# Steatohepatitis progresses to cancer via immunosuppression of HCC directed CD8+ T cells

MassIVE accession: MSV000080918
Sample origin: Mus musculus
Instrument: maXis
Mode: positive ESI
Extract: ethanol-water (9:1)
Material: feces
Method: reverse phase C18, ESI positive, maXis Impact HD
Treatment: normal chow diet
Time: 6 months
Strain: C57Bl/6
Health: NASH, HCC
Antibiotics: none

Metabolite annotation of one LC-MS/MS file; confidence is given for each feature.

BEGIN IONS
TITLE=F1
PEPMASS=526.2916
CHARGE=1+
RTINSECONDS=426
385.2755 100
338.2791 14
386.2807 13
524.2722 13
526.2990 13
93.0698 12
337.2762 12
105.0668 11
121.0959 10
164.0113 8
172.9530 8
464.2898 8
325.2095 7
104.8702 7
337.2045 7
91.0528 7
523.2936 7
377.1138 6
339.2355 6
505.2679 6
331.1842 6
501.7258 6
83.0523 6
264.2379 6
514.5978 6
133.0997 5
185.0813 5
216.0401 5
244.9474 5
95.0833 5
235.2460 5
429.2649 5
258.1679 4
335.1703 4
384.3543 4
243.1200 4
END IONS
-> [M+H]+ of LPE 22:6, C27H44NO7P (rule-based lipid annotation). The chain is known only by its carbons and double bonds.
Annotated peaks: m/z 464.2898 C26H43NO4P+ loss of CH2O3; m/z 385.2755 C25H37O3+; m/z 258.1679 C13H24NO4+; m/z 216.0401 C8H11NO4P+; m/z 185.0813 C9H13O4+; m/z 133.0997 C10H13+; m/z 93.0698 C7H9+; m/z 91.0528 C7H7+

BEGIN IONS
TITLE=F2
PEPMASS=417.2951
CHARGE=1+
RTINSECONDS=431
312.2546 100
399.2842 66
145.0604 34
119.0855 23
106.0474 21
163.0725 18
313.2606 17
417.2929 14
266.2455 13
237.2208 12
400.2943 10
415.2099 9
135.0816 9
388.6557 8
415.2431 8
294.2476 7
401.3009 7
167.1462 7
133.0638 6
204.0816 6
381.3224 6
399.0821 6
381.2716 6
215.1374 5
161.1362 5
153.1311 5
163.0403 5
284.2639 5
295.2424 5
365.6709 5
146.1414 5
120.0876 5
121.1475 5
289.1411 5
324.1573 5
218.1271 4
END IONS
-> Likely formula C21H40N2O6 ([M+H]+, ion C21H41N2O6+). Likely class: Carboxylic acids and derivatives.
Annotated peaks: m/z 417.2929 C21H41N2O6+ (precursor); m/z 399.2842 C21H39N2O5+ loss of H2O; m/z 381.2716 C21H37N2O4+ loss of 2 H2O; m/z 312.2546 C18H34NO3+; m/z 289.1411 C12H21N2O6+; m/z 266.2455 C17H32NO+; m/z 237.2208 C16H29O+; m/z 215.1374 C10H19N2O3+; m/z 163.0725 C5H11N2O4+; m/z 163.0403 C9H7O3+; m/z 145.0604 C5H9N2O3+; m/z 135.0816 C9H11O+; m/z 133.0638 C9H9O+; m/z 119.0855 C9H11+
Ranked candidates for C21H40N2O6 [M+H]+: CCCCCCCCCCCCCC(O)CC(=O)NCC(=O)NC(CO)C(=O)O (in silico), p=20%; CC(C)CCCCCCCCCCC(O)CC(=O)NCC(=O)NC(CO)C(=O)O (in silico), p=4%; something else, p=76%

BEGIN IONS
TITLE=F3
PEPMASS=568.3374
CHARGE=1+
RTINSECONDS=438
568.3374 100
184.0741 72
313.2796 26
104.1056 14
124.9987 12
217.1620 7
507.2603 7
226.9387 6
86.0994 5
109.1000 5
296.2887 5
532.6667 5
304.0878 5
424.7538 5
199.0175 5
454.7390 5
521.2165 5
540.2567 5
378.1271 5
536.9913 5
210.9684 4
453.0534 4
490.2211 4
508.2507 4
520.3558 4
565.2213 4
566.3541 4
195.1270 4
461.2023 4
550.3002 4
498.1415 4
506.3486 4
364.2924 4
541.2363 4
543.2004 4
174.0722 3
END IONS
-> Level 3: LPC 22:6 | C30H50NO7P | [M+H]+.
Annotated peaks: m/z 568.3374 C30H51NO7P+ (precursor); m/z 124.9987 C2H6O4P+; m/z 109.1000 C8H13+; m/z 104.1056 C5H14NO+

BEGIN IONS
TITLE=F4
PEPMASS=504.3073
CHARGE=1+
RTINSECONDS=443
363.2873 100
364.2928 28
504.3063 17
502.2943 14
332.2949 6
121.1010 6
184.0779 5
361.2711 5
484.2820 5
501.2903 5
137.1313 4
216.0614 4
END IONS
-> The ion is C25H47NO7P+. Likely class: Glycerophospholipids.
Annotated peaks: m/z 504.3063 C25H47NO7P+ (precursor); m/z 363.2873 C23H39O3+; m/z 361.2711 C23H37O3+; m/z 332.2949 C22H38NO+; m/z 216.0614 C5H15NO6P+; m/z 137.1313 C10H17+; m/z 121.1010 C9H13+

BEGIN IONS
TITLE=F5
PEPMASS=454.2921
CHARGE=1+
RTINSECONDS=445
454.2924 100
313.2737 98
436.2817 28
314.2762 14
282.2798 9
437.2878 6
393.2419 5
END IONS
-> Lipid: LPE 16:0 (C21H44NO7P, [M+H]+). The spectrum gives chain length, not branching or attachment site.
Annotated peaks: m/z 454.2924 C21H45NO7P+ (precursor); m/z 436.2817 C21H43NO6P+ loss of H2O; m/z 393.2419 C19H38O6P+ loss of C2H7NO; m/z 313.2737 C19H37O3+; m/z 282.2798 C18H36NO+

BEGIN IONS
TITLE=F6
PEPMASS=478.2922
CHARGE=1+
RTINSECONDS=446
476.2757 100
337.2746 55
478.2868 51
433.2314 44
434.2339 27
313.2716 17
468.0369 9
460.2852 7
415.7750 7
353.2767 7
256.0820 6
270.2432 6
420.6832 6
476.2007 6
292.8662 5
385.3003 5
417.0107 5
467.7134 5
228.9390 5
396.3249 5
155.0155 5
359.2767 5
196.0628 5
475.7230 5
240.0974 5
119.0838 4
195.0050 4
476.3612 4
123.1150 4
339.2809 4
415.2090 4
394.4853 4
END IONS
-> Level 3: LPE 18:2 | C23H44NO7P | [M+H]+.
Annotated peaks: m/z 460.2852 C23H43NO6P+ loss of H2O; m/z 434.2339 C20H37NO7P+ loss of C3H8; m/z 433.2314 C21H38O7P+ loss of C2H7N; m/z 337.2746 C21H37O3+; m/z 313.2716 C19H37O3+; m/z 270.2432 C16H32NO2+; m/z 240.0974 C8H19NO5P+; m/z 195.0050 C5H8O6P+; m/z 123.1150 C9H15+; m/z 119.0838 C9H11+

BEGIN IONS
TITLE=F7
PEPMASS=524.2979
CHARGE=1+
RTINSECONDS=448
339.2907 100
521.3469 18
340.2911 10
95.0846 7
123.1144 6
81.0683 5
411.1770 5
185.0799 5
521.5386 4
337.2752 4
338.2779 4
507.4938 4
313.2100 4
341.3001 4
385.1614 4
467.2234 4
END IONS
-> The ion is C24H47NO9P+. Likely class: Glycerophospholipids.
Annotated peaks: m/z 411.1770 C17H32O9P+; m/z 385.1614 C15H30O9P+; m/z 339.2907 C21H39O3+; m/z 337.2752 C21H37O3+; m/z 185.0799 C9H13O4+; m/z 95.0846 C7H11+; m/z 81.0683 C6H9+

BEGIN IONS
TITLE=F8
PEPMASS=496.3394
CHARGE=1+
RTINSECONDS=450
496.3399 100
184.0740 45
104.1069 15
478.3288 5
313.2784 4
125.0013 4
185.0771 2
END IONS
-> [M+H]+ of LPC 16:0, C24H50NO7P (rule-based lipid annotation).
Annotated peaks: m/z 496.3399 C24H51NO7P+ (precursor); m/z 478.3288 C24H49NO6P+ loss of H2O; m/z 125.0013 C2H6O4P+; m/z 104.1069 C5H14NO+

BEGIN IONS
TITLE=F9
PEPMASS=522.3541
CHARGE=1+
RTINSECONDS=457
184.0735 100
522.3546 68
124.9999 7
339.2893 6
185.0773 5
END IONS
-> The ion is C26H53NO7P+. Likely class: Glycerophospholipids.
Annotated peaks: m/z 522.3546 C26H53NO7P+ (precursor); m/z 339.2893 C21H39O3+; m/z 184.0735 C5H15NO4P+; m/z 124.9999 C2H6O4P+

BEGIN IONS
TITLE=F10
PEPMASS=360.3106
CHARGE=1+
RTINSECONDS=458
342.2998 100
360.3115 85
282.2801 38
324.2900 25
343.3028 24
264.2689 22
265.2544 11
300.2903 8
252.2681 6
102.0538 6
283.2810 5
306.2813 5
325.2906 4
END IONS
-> Level 3: C20H41NO4 | [M+H]+ | Cer 20:0;O3 or isomer. Belongs to ceramide.
Annotated peaks: m/z 360.3115 C20H42NO4+ (precursor); m/z 342.2998 C20H40NO3+ loss of H2O; m/z 324.2900 C20H38NO2+ loss of 2 H2O; m/z 306.2813 C20H36NO+ loss of 3 H2O; m/z 300.2903 C18H38NO2+ loss of C2H4O2; m/z 282.2801 C18H36NO+ loss of C2H6O3; m/z 265.2544 C18H33O+ loss of C2H9NO3; m/z 264.2689 C18H34N+ loss of C2H8O4; m/z 252.2681 C17H34N+; m/z 102.0538 C4H8NO2+

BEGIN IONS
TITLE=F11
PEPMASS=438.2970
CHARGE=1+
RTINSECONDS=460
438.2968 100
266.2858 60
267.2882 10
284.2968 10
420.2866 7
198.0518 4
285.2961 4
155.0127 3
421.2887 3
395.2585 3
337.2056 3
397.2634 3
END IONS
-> Likely formula C21H44NO6P ([M+H]+, ion C21H45NO6P+). Likely class: Glycerophospholipids.
Annotated peaks: m/z 438.2968 C21H45NO6P+ (precursor); m/z 420.2866 C21H43NO5P+ loss of H2O; m/z 395.2585 C19H40O6P+ loss of C2H5N; m/z 284.2968 C18H38NO+; m/z 266.2858 C18H36N+; m/z 198.0518 C5H13NO5P+

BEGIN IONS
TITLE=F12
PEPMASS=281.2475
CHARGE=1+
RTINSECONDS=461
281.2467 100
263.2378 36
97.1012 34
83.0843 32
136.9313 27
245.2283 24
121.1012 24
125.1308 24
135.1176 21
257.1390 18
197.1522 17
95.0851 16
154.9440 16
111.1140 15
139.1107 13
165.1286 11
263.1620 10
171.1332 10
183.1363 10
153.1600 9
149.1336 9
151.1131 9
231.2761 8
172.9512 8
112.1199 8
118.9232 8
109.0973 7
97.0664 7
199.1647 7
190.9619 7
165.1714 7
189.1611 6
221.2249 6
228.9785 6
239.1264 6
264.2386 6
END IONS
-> The ion is C18H33O2+.
Annotated peaks: m/z 281.2467 C18H33O2+ (precursor); m/z 263.2378 C18H31O+ loss of H2O; m/z 245.2283 C18H29+ loss of 2 H2O; m/z 221.2249 C16H29+ loss of C2H4O2; m/z 197.1522 C12H21O2+ loss of C6H12; m/z 183.1363 C11H19O2+ loss of C7H14; m/z 165.1286 C11H17O+; m/z 151.1131 C10H15O+; m/z 149.1336 C11H17+; m/z 139.1107 C9H15O+; m/z 135.1176 C10H15+; m/z 125.1308 C9H17+; m/z 121.1012 C9H13+; m/z 97.1012 C7H13+; m/z 97.0664 C6H9O+; m/z 95.0851 C7H11+; m/z 83.0843 C6H11+

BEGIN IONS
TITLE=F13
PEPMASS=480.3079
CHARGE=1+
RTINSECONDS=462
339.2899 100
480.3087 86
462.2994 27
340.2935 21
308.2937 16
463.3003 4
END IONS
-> Lipid: LPE 18:1 (C23H46NO7P, [M+H]+).
Annotated peaks: m/z 480.3087 C23H47NO7P+ (precursor); m/z 462.2994 C23H45NO6P+ loss of H2O; m/z 339.2899 C21H39O3+; m/z 308.2937 C20H38NO+

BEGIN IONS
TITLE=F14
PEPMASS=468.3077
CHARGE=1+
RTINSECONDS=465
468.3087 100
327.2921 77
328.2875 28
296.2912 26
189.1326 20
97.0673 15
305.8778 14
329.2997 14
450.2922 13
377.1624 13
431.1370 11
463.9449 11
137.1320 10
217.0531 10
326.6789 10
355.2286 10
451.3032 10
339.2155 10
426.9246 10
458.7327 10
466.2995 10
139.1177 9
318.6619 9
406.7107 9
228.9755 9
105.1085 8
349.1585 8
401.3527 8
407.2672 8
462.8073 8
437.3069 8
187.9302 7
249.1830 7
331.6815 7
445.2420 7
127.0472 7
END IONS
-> Fragments are those of a lysophosphatidylethanolamine. Mass fits LPE 17:0, C22H46NO7P, as [M+H]+.
Annotated peaks: m/z 468.3087 C22H47NO7P+ (precursor); m/z 327.2921 C20H39O3+; m/z 249.1830 C16H25O2+; m/z 137.1320 C10H17+

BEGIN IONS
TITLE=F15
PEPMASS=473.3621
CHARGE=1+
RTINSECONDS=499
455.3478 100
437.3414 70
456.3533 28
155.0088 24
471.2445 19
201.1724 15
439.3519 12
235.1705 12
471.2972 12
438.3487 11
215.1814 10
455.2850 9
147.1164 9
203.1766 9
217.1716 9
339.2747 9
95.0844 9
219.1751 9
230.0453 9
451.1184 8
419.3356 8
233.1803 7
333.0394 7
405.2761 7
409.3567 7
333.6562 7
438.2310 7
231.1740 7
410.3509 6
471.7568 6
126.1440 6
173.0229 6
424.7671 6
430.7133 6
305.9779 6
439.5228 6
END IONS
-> The ion is C30H49O4+.
Annotated peaks: m/z 455.3478 C30H47O3+ loss of H2O; m/z 437.3414 C30H45O2+ loss of 2 H2O; m/z 235.1705 C15H23O2+; m/z 231.1740 C16H23O+; m/z 219.1751 C15H23O+; m/z 215.1814 C16H23+; m/z 147.1164 C11H15+; m/z 95.0844 C7H11+

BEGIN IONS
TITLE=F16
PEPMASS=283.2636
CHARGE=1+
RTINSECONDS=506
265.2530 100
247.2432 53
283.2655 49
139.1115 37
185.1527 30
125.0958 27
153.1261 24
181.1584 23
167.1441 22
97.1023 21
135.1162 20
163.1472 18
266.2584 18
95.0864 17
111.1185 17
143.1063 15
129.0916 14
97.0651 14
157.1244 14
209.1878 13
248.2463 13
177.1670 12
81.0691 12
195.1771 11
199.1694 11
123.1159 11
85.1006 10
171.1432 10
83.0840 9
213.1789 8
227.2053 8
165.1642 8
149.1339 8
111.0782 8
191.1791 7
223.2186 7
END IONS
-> The ion is C18H35O2+.
Annotated peaks: m/z 283.2655 C18H35O2+ (precursor); m/z 265.2530 C18H33O+ loss of H2O; m/z 247.2432 C18H31+ loss of 2 H2O; m/z 209.1878 C14H25O+ loss of C4H10O; m/z 199.1694 C12H23O2+ loss of C6H12; m/z 185.1527 C11H21O2+ loss of C7H14; m/z 181.1584 C12H21O+; m/z 167.1441 C11H19O+; m/z 165.1642 C12H21+; m/z 153.1261 C10H17O+; m/z 149.1339 C11H17+; m/z 143.1063 C8H15O2+; m/z 139.1115 C9H15O+; m/z 135.1162 C10H15+; m/z 129.0916 C7H13O2+; m/z 125.0958 C8H13O+; m/z 123.1159 C9H15+; m/z 111.1185 C8H15+; m/z 97.1023 C7H13+; m/z 97.0651 C6H9O+; m/z 95.0864 C7H11+; m/z 85.1006 C6H13+; m/z 83.0840 C6H11+; m/z 81.0691 C6H9+

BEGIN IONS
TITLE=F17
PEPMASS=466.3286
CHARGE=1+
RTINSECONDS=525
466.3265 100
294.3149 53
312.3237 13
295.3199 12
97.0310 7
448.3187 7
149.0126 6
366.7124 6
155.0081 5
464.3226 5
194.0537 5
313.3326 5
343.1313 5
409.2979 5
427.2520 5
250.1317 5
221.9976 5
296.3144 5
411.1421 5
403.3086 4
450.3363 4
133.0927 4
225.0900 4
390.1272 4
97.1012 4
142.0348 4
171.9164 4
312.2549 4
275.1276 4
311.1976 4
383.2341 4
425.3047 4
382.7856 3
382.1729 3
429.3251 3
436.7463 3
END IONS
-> The ion is C23H49NO6P+. Likely class: Glycerophospholipids.
Annotated peaks: m/z 466.3265 C23H49NO6P+ (precursor); m/z 448.3187 C23H47NO5P+ loss of H2O; m/z 425.3047 C21H46O6P+ loss of C2H3N; m/z 312.3237 C20H42NO+; m/z 312.2549 C18H34NO3+; m/z 311.1976 C14H32O5P+; m/z 294.3149 C20H40N+; m/z 97.1012 C7H13+

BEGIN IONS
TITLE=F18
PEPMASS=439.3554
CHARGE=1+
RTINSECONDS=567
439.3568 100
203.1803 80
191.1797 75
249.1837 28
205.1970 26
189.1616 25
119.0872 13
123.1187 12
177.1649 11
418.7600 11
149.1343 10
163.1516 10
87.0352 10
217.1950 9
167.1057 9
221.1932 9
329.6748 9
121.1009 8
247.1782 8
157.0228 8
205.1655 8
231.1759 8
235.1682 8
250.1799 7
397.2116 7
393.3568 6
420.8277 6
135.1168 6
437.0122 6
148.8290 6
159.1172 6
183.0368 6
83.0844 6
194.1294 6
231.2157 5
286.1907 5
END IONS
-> The ion is C30H47O2+. Likely class: Prenol lipids.
Annotated peaks: m/z 439.3568 C30H47O2+ (precursor); m/z 249.1837 C16H25O2+; m/z 235.1682 C15H23O2+; m/z 231.1759 C16H23O+; m/z 217.1950 C16H25+; m/z 205.1970 C15H25+; m/z 203.1803 C15H23+; m/z 191.1797 C14H23+; m/z 189.1616 C14H21+; m/z 177.1649 C13H21+; m/z 167.1057 C10H15O2+; m/z 159.1172 C12H15+; m/z 135.1168 C10H15+; m/z 121.1009 C9H13+; m/z 119.0872 C9H11+; m/z 83.0844 C6H11+
